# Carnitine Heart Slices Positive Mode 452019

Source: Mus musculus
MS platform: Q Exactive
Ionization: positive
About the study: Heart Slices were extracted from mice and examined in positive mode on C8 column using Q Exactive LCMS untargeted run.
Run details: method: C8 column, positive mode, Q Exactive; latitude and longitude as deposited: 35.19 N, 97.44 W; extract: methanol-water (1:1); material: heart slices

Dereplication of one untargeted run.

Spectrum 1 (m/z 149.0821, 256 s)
strong (>30%): 67.0297 [C3H3N2+ (C4H6N2 lost)] 107.0607 [C6H7N2+ (CH2N2 lost)] 122.0714 [C6H8N3+ (HCN lost)] 149.0820
medium (5-30%): 66.0344 [C4H4N+ (C3H5N3 lost)] 68.0501 [C4H6N+ (C3H3N3 lost)] 80.0502 [C5H6N+ (C2H3N3 lost)] 81.0452 [C4H5N2+ (C3H4N2 lost)] 83.0608 [C4H7N2+ (C3H2N2 lost)] 95.0606 [C5H7N2+ (C2H2N2 lost)] 106.0404 [C5H4N3+ (C2H5N lost)] 108.0564 [C5H6N3+ (C2H3N lost)] 108.0686 [C6H8N2+•] 109.0766 [C6H9N2+ (CN2 lost)] 110.0717 [C5H8N3+ (C2HN lost)] 110.0840 111.0793 140.0820
What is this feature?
Composition C7H9N4+; not identified further. Confidence 0.99.

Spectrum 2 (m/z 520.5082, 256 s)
strong (>30%): 264.2682 [C18H34N+]
medium (5-30%): 67.0548 [C5H7+] 82.0656 [C5H8N+] 96.0812 [C6H10N+] 252.2682 [C17H34N+] 265.2717 282.2787 [C18H36NO+] 520.5087 [precursor]
weak (<5%): 55.0549 56.0502 [C3H6N+] 57.0706 69.0705 79.0548 [C6H7+] 81.0704 [C6H9+] 83.0859 93.0703 95.0860 502.4979
Best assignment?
Level 3: Cer 18:1;O2/16:0 | C34H67NO3 | [M+H-H2O]+.

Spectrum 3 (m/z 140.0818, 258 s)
strong (>30%): 98.0717 [C4H8N3+ (C2H2O lost)] 122.0714 [C6H8N3+ (H2O lost)] 140.0818 [precursor]
medium (5-30%): 56.0502 [C3H6N+ (C3H4N2O lost)] 57.0455 [C2H5N2+ (C4H5NO lost)] 58.0295 [C2H4NO+ (C4H6N2 lost)] 95.0608 [C5H7N2+ (CH3NO lost)] 99.0556 [C4H7N2O+ (C2H3N lost)] 116.9720 138.1026
weak (<5%): 57.9355 70.0657 71.0611 [C3H7N2+ (C3H3NO lost)] 81.0453 [C4H5N2+ (C2H5NO lost)] 97.0765 [C5H9N2+ (HNCO lost)] 99.0748 118.9675 123.0751
Which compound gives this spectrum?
Ion C6H10N3O+, likely [M+H]+ of C6H9N3O; structure open. Confidence 0.86.

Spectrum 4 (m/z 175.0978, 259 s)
strong (>30%): 82.0530 93.0451 [C5H5N2+ (C4H6N2 lost)] 95.0608 [C5H7N2+ (C4H4N2 lost)] 134.0713 [C7H8N3+ (C2H3N lost)] 135.0667 [C6H7N4+ (C3H4 lost)] 135.0792 [C7H9N3+•] 175.0979 [precursor]
medium (5-30%): 83.0608 [C4H7N2+ (C5H4N2 lost)] 94.0531 [C5H6N2+•] 107.0607 [C6H7N2+ (C3H4N2 lost)] 111.0555 120.0558 [C6H6N3+ (C3H5N lost)] 122.0715 [C6H8N3+ (C3H3N lost)] 132.0557 [C7H6N3+ (C2H5N lost)] 133.0636 [C7H7N3+•] 136.0744 148.0868 [C8H10N3+ (HCN lost)] 149.0818 [C7H9N4+ (C2H2 lost)]
Annotation?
Composition C9H11N4+; not identified further. Confidence 0.99.

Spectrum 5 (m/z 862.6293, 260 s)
strong (>30%): 86.0969 [C5H12N+] 184.0733
medium (5-30%): 60.0815 [C3H10N+] 124.9999 [C2H6O4P+]
weak (<5%): 71.0735 87.1000 98.9845 104.1072 185.0767 862.6269 [precursor]
Which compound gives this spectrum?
[M+H]+ of PC 42:6, C50H88NO8P (rule-based lipid annotation). Sum composition; the individual chains are not resolved.

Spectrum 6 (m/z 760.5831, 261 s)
strong (>30%): 86.0969 [C5H12N+] 184.0733
medium (5-30%): 60.0815 [C3H10N+] 124.9999 [C2H6O4P+] 185.0769
weak (<5%): 71.0736 87.1001 98.9846 104.1074
What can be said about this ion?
Fragments are those of a phosphatidylcholine. Mass fits PC 34:1, C42H82NO8P, as [M+H]+.

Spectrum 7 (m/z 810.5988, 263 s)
strong (>30%): 86.0969 [C5H12N+] 184.0733
medium (5-30%): 60.0815 [C3H10N+] 124.9999 [C2H6O4P+]
weak (<5%): 71.0735 87.1001 98.9845 104.1073 185.0769
Identity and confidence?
Lipid: PC 38:4 (C46H84NO8P, [M+H]+). Sum composition; the individual chains are not resolved.

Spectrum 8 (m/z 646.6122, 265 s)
strong (>30%): 262.2525 [C18H32N+] 264.2682 [C18H34N+]
medium (5-30%): 55.0550 [C4H7+] 56.0502 [C3H6N+] 67.0549 [C5H7+] 69.0705 [C5H9+] 79.0548 [C6H7+] 81.0704 [C6H9+] 82.0656 [C5H8N+] 93.0703 [C7H9+] 95.0859 [C7H11+] 96.0812 [C6H10N+] 252.2680 263.2559 265.2717 282.2788 [C18H36NO+] 628.6012
weak (<5%): 184.0737
Identity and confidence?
Level 3: Cer 42:3;O2 | C42H79NO3 | [M+H]+.

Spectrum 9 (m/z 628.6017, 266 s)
strong (>30%): 82.0656 [C5H8N+] 262.2527 [C18H32N+] 264.2683 [C18H34N+]
medium (5-30%): 55.0550 [C4H7+] 56.0502 [C3H6N+] 57.0706 [C4H9+] 67.0549 [C5H7+] 69.0705 [C5H9+] 79.0548 [C6H7+] 81.0704 [C6H9+] 91.0546 [C7H7+] 93.0703 [C7H9+] 95.0859 [C7H11+] 252.2683 [C17H34N+] 263.2560 265.2717 282.2789 [C18H36NO+] 341.3045
What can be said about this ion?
Fragments are those of a ceramide. Mass fits Cer 42:3;O2, C42H79NO3, as [M+H-H2O]+. Sum composition; the individual chains are not resolved.

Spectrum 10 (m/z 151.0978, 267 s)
strong (>30%): 67.0297 [C3H3N2+ (C4H8N2 lost)] 68.0501 [C4H6N+ (C3H5N3 lost)] 88.0047 108.0687 [C6H8N2+•] 109.0766 [C6H9N2+ (CH2N2 lost)] 110.0716 [C5H8N3+ (C2H3N lost)] 111.0205 111.0795 112.0874 [C5H10N3+ (C2HN lost)] 122.0715 [C6H8N3+ (CH3N lost)] 149.0821 151.0976 [precursor]
medium (5-30%): 69.0454 [C3H5N2+ (C4H6N2 lost)] 70.0657 [C4H8N+ (C3H3N3 lost)] 83.0609 [C4H7N2+ (C3H4N2 lost)] 95.0608 [C5H7N2+ (C2H4N2 lost)] 107.0607 [C6H7N2+ (CH4N2 lost)] 124.0871 [C6H10N3+ (HCN lost)]
What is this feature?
Composition C7H11N4+; not identified further. Confidence 0.91.

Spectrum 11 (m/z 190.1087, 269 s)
strong (>30%): 67.0297 [C3H3N2+] 107.0607 [C6H7N2+ (C3H5N3 lost)] 148.0868 [C8H10N3+ (CH2N2 lost)] 149.0820 [C7H9N4+ (C2H3N lost)] 190.1089 [precursor]
medium (5-30%): 66.0345 [C4H4N+] 79.0548 [C6H7+] 80.0500 [C5H6N+] 81.0453 [C4H5N2+] 91.0548 95.0607 [C5H7N2+ (C4H5N3 lost)] 105.0703 108.0562 [C5H6N3+ (C4H6N2 lost)] 109.0763 [C6H9N2+ (C3H3N3 lost)] 110.0715 [C5H8N3+ (C4H4N2 lost)] 122.0714 [C6H8N3+ (C3H4N2 lost)] 150.0894 173.0826 [C9H9N4+ (NH3 lost)]
Which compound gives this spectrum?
Composition C9H12N5+; not identified further. Confidence 0.99.

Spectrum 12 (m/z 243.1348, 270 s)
strong (>30%): 161.0821 [C8H9N4+ (C4H6N2 lost)] 202.1088 [C10H12N5+ (C2H3N lost)] 243.1359 [precursor]
medium (5-30%): 56.0503 [C3H6N+] 57.0706 [C4H9+] 67.0548 [C5H7+] 69.0706 [C5H9+] 79.0550 [C6H7+] 81.0704 [C6H9+] 95.0609 [C5H7N2+] 95.0859 [C7H11+] 120.0556 [C6H6N3+] 122.0715 [C6H8N3+] 134.0714 [C7H8N3+] 159.0664 [C8H7N4+ (C4H8N2 lost)] 200.0931 [C10H10N5+ (C2H5N lost)] 220.1189 241.1198
What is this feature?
Composition C12H15N6+; not identified further. This ion alone may not settle the call. Confidence 0.96.

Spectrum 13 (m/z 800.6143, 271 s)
strong (>30%): 184.0733
medium (5-30%): 60.0815 [C3H10N+] 86.0969 [C5H12N+] 124.9999 [C2H6O4P+] 185.0769
weak (<5%): 71.0736 87.1001 98.9846 104.1073
What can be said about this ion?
Composition C45H87NO8P+; not identified further. Class: Glycerophospholipids. Confidence 1.00.

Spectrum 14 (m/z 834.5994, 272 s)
strong (>30%): 86.0969 [C5H12N+] 184.0733
medium (5-30%): 60.0815 [C3H10N+] 124.9999 [C2H6O4P+]
weak (<5%): 71.0736 87.1001 98.9845 104.1073 185.0769
What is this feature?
PC 40:6, C48H84NO8P, [M+H]+; phosphatidylcholine by its class-specific fragments. Only the total of carbons and double bonds is known.

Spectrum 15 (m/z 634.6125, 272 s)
strong (>30%): 262.2527 [C18H32N+]
medium (5-30%): 55.0550 [C4H7+] 56.0502 [C3H6N+] 67.0549 [C5H7+] 69.0706 [C5H9+] 79.0548 [C6H7+] 81.0704 [C6H9+] 82.0657 [C5H8N+] 93.0703 [C7H9+] 95.0860 [C7H11+] 184.0734 250.2527 [C17H32N+] 263.2559 264.2684 [C18H34N+] 280.2635 [C18H34NO+] 616.6025 [C41H78NO2+ (H2O lost)]
weak (<5%): 96.0810 [C6H10N+] 617.6071
Which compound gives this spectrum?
Ion C41H80NO3+, likely [M+H]+ of C41H79NO3; structure open. Class: Fatty Acyls. Confidence 0.97.

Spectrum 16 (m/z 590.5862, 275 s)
strong (>30%): 264.2682 [C18H34N+]
medium (5-30%): 56.0502 [C3H6N+] 67.0549 [C5H7+] 79.0548 [C6H7+] 81.0704 [C6H9+] 82.0656 [C5H8N+] 93.0703 [C7H9+] 95.0860 [C7H11+] 96.0812 [C6H10N+] 250.2526 [C17H32N+] 252.2681 [C17H34N+] 262.2526 [C18H32N+] 265.2716 282.2788 [C18H36NO+] 590.5866 [precursor]
weak (<5%): 57.0706 [C4H9+] 69.0705 251.2561
Best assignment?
[M+H-H2O]+ of Cer 18:1;O2/21:0, C39H77NO3 (rule-based lipid annotation).

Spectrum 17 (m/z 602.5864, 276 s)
strong (>30%): 262.2526 [C18H32N+]
medium (5-30%): 55.0550 [C4H7+] 56.0502 [C3H6N+] 67.0549 [C5H7+] 69.0705 [C5H9+] 79.0548 [C6H7+] 81.0704 [C6H9+] 82.0656 [C5H8N+] 93.0703 [C7H9+] 95.0859 [C7H11+] 250.2528 [C17H32N+] 263.2562 264.2683 [C18H34N+] 280.2632 [C18H34NO+] 602.5905 [precursor]
weak (<5%): 57.0706 [C4H9+] 96.0812 [C6H10N+] 109.1016 [C8H13+]
Which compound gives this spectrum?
Composition C40H76NO2+; not identified further. Class: Fatty Acyls. Confidence 1.00.

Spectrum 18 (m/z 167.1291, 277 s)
strong (>30%): 124.0871 [C6H10N3+ (C2H5N lost)] 125.0823 [C5H9N4+ (C3H6 lost)]
medium (5-30%): 56.0503 [C3H6N+] 59.0611 [C2H7N2+] 81.0453 [C4H5N2+ (C4H10N2 lost)] 83.0609 [C4H7N2+ (C4H8N2 lost)] 97.0764 [C5H9N2+ (C3H6N2 lost)] 98.0718 [C4H8N3+ (C4H7N lost)] 107.0607 [C6H7N2+ (C2H8N2 lost)] 109.0763 [C6H9N2+ (C2H6N2 lost)] 111.0920 [C6H11N2+ (C2H4N2 lost)] 120.0810 122.0715 [C6H8N3+ (C2H7N lost)] 123.0918 [C7H11N2+ (CH4N2 lost)] 148.0869 150.1024 [C8H12N3+ (NH3 lost)] 165.1136 167.1290 [precursor]
Best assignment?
Composition C8H15N4+; not identified further. Confidence 0.96.

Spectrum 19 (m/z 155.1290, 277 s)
strong (>30%): 69.0454 [C3H5N2+ (C4H10N2 lost)] 70.0658 [C4H8N+ (C3H7N3 lost)] 83.0497 95.0608 [C5H7N2+ (C2H8N2 lost)] 110.0716 [C5H8N3+ (C2H7N lost)] 111.0919 [C6H11N2+ (CH4N2 lost)] 112.0873 [C5H10N3+ (C2H5N lost)] 114.1028 [C5H12N3+ (C2H3N lost)] 136.0870 153.1134 155.1290 [precursor]
medium (5-30%): 72.0450 72.0814 [C4H10N+ (C3H5N3 lost)] 83.0608 [C4H7N2+ (C3H8N2 lost)] 85.0765 [C4H9N2+ (C3H6N2 lost)] 97.0764 [C5H9N2+ (C2H6N2 lost)] 98.0479 153.1385
Best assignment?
Composition C7H15N4+; not identified further. Confidence 0.99.

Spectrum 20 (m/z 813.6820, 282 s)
strong (>30%): 86.0969 [C5H12N+] 184.0733
medium (5-30%): 60.0815 [C3H10N+] 124.9999 [C2H6O4P+] 185.0770
weak (<5%): 71.0736 87.1002 98.9846 104.1073 151.0977 186.0780
What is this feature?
SM 42:2;O2, C47H93N2O6P, [M+H]+; sphingomyelin by its class-specific fragments. Only the total of carbons and double bonds is known.

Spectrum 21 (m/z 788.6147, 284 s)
strong (>30%): 86.0969 [C5H12N+] 184.0733
medium (5-30%): 60.0815 [C3H10N+] 124.9999 [C2H6O4P+] 185.0769
weak (<5%): 71.0735 87.1002 98.9845 104.1074 126.1027
Identity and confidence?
Level 3: PC 36:1 | C44H86NO8P | [M+H]+.

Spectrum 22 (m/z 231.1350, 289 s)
strong (>30%): 81.0452 [C4H5N2+] 95.0607 [C5H7N2+] 107.0605 [C6H7N2+] 110.0717 [C5H8N3+] 122.0713 [C6H8N3+] 148.0869 [C8H10N3+ (C3H5N3 lost)] 149.0820 [C7H9N4+ (C4H6N2 lost)] 188.0930 [C9H10N5+ (C2H5N lost)] 189.1137 [C10H13N4+ (CH2N2 lost)] 190.1080 229.1412 231.1365 [precursor]
medium (5-30%): 68.0501 [C4H6N+] 97.0765 [C5H9N2+] 124.0871 [C6H10N3+] 134.0715 [C7H8N3+ (C4H7N3 lost)] 147.0665 [C7H7N4+ (C4H8N2 lost)] 163.0980 [C8H11N4+ (C3H4N2 lost)]
Annotation?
Composition C11H15N6+; not identified further. This ion alone may not settle the call. Confidence 0.96.

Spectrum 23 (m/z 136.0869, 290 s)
strong (>30%): 95.0607 [C5H7N2+ (C2H3N lost)] 109.0763 [C6H9N2+ (HCN lost)] 136.0869 [precursor]
medium (5-30%): 54.0346 [C3H4N+ (C4H6N2 lost)] 56.0502 [C3H6N+ (C4H4N2 lost)] 68.0501 [C4H6N+ (C3H4N2 lost)] 69.0453 [C3H5N2+ (C4H5N lost)] 81.0451 [C4H5N2+ (C3H5N lost)] 83.0609 [C4H7N2+ (C3H3N lost)] 91.0547 93.0451 [C5H5N2+ (C2H5N lost)] 94.0532 [C5H6N2+•] 96.0560 [C4H6N3+ (C3H4 lost)] 96.0686 97.0768 [C5H9N2+ (C2HN lost)] 108.0561 [C5H6N3+ (C2H4 lost)] 110.0717 [C5H8N3+ (C2H2 lost)] 134.0712
Which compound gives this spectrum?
Composition C7H10N3+; not identified further. Confidence 0.97.

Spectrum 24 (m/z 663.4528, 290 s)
strong (>30%): 57.0706 327.0776 [C18H16O4P+] 383.1404 [C22H24O4P+] 439.2029 [C26H32O4P+] 495.2657 [C30H40O4P+] 551.3287 [C34H48O4P+] 607.3911 [C38H56O4P+ (C4H8 lost)]
medium (5-30%): 91.0546 147.1169 233.0358 251.0465 328.0808 384.1436 440.2065 496.2698 552.3318 608.3943 663.4526 [precursor]
Which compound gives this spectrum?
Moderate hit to Tris(2,4-di-tert-butylphenyl)phosphate, CC(C)(C)c1ccc(OP(=O)(Oc2ccc(C(C)(C)C)cc2C(C)(C)C)Oc2ccc(C(C)(C)C)cc2C(C)(C)C)c(C(C)(C)C)c1; C42H63O4P as [M+H]+. The formula is firmer than the structure. Compound class: Organic phosphoric acids and derivatives.

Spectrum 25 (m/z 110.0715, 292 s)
strong (>30%): 110.0716
medium (5-30%): 68.0501 [C4H6N+ (CH2N2 lost)] 69.0454 [C3H5N2+ (C2H3N lost)] 70.0657 [C4H8N+ (CN2 lost)] 83.0609 [C4H7N2+ (HCN lost)] 88.0046
weak (<5%): 54.0346 [C3H4N+ (C2H4N2 lost)] 55.0550 [C4H7+ (CHN3 lost)] 56.0502 [C3H6N+ (C2H2N2 lost)] 67.0548 71.0609 [C3H7N2+ (C2HN lost)] 81.0453 [C4H5N2+ (CH3N lost)] 82.0658 87.0044 93.0450 [C5H5N2+ (NH3 lost)] 94.0655 95.0608 108.0561
What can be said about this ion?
Composition C5H8N3+; not identified further. Confidence 1.00.

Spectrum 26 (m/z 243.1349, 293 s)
strong (>30%): 161.0821 [C8H9N4+ (C4H6N2 lost)] 202.1088 [C10H12N5+ (C2H3N lost)] 243.1361 [precursor]
medium (5-30%): 55.0550 [C4H7+] 56.0502 [C3H6N+] 69.0705 [C5H9+] 81.0453 [C4H5N2+] 81.0702 [C6H9+] 93.0451 [C5H5N2+] 93.0704 [C7H9+] 95.0609 [C5H7N2+] 95.0861 [C7H11+] 120.0558 [C6H6N3+] 122.0710 [C6H8N3+] 134.0713 [C7H8N3+] 160.0871 [C9H10N3+ (C3H5N3 lost)] 220.1194 241.1193
Identity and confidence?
Composition C12H15N6+; not identified further. This ion alone may not settle the call. Confidence 0.96.

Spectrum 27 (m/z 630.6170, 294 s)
strong (>30%): 264.2682 [C18H34N+]
medium (5-30%): 56.0502 [C3H6N+] 67.0549 [C5H7+] 79.0548 [C6H7+] 81.0704 [C6H9+] 82.0656 [C5H8N+] 95.0859 [C7H11+] 96.0811 [C6H10N+] 252.2684 [C17H34N+] 262.2526 [C18H32N+] 265.2716 282.2787 [C18H36NO+] 630.6180 [precursor]
weak (<5%): 55.0550 [C4H7+] 69.0705 [C5H9+] 83.0861 93.0703 [C7H9+] 263.2563
Best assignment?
Fragments are those of a ceramide. Mass fits Cer 18:1;O2/24:1, C42H81NO3, as [M+H-H2O]+.

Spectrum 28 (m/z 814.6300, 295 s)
strong (>30%): 184.0733
medium (5-30%): 60.0815 [C3H10N+] 86.0969 [C5H12N+] 124.9999 [C2H6O4P+] 185.0769
weak (<5%): 71.0736 87.1001 98.9845 104.1073 120.9663 186.0775
What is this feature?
phosphatidylcholine; PC 38:2; C46H88NO8P; [M+H]+. Sum composition; the individual chains are not resolved.

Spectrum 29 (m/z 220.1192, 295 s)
strong (>30%): 56.0502 [C3H6N+] 68.0500 [C4H6N+] 95.0607 [C5H7N2+] 97.0765 [C5H9N2+] 109.0763 [C6H9N2+] 110.0717 [C5H8N3+] 112.0873 [C5H10N3+] 122.0715 [C6H8N3+ (C4H6N2O lost)] 134.0712 [C7H8N3+ (C3H6N2O lost)] 136.0868 [C7H10N3+ (C3H4N2O lost)] 137.0821 [C6H9N4+ (C4H5NO lost)] 138.1021 [C7H12N3+ (C3H2N2O lost)] 161.0821 [C8H9N4+ (C2H5NO lost)] 177.1133 178.1087 [C8H12N5+ (C2H2O lost)] 179.0928 [C8H11N4O+ (C2H3N lost)] 218.1411 220.1187 [precursor]
Which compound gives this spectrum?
Tentative composition C10H14N5O+. Confidence 0.69.
